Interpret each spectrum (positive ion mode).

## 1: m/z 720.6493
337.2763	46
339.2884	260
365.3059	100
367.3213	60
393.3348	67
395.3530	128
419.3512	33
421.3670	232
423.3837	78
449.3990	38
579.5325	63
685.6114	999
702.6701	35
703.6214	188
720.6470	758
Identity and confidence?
DG 42:3, C45H82O5, [M+NH4]+; diacylglycerol by its class-specific fragments. Retention 9.1 min.
Peak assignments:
  339.2884: C21H39O3+
  365.3059: C23H41O3+
  367.3213: C23H43O3+
  393.3348: C25H45O3+
  395.3530: C25H47O3+
  421.3670: C27H49O3+
  423.3837: C27H51O3+
  579.5325: C37H71O4+ (loss of C8H15NO)
  685.6114: C45H81O4+ (loss of H2O + NH3)
  703.6214: C45H83O5+ (loss of NH3)
  720.6470: precursor

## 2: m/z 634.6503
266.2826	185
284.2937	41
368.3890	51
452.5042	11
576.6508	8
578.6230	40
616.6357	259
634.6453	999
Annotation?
Ion formula C42H84NO2+; adduct and structure open. Retention 9.1 min.
Peak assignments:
  266.2826: C18H36N+
  284.2937: C18H38NO+
  368.3890: C24H50NO+
  578.6230: C39H80NO+ (loss of C3H4O)
  616.6357: C42H82NO+ (loss of H2O)
  634.6453: precursor

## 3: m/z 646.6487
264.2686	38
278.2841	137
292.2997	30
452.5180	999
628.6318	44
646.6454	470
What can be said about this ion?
Lipid Cer 43:1;O2 (C43H85NO3, [M+H-H2O]+); chains and positions are not fixed. Retention 9.1 min.
Peak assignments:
  278.2841: C19H36N+
  452.5180: C31H66N+ (loss of C12H18O2)
  646.6454: precursor

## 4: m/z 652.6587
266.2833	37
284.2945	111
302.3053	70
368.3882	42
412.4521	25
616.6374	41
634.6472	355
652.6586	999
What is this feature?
[M+H]+ of Cer 42:0;O2, C42H85NO3; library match, given at the level the spectrum supports. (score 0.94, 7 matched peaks). Retention 9.2 min.
Peak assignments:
  266.2833: C18H36N+
  284.2945: C18H38NO+
  302.3053: C18H40NO2+
  368.3882: C24H50NO+
  616.6374: C42H82NO+ (loss of 2 H2O)
  634.6472: C42H84NO2+ (loss of H2O)
  652.6586: precursor

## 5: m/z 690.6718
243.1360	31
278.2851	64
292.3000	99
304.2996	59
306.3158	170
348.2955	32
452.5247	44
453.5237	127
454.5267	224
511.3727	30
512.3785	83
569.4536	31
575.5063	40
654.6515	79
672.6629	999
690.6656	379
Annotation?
C45H88NO3+; most likely C45H87NO3 as [M+H]+. No structure assigned. Class: Sphingolipids. Retention 9.2 min.
Peak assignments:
  278.2851: C19H36N+
  292.3000: C20H38N+
  304.2996: C21H38N+
  306.3158: C21H40N+
  654.6515: C45H84NO+ (loss of 2 H2O)
  672.6629: C45H86NO2+ (loss of H2O)

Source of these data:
Organism or sample type: Homo sapiens
Strain: Huh-7
Method: positive mode QTOF
Material: cultured liver cells
Study: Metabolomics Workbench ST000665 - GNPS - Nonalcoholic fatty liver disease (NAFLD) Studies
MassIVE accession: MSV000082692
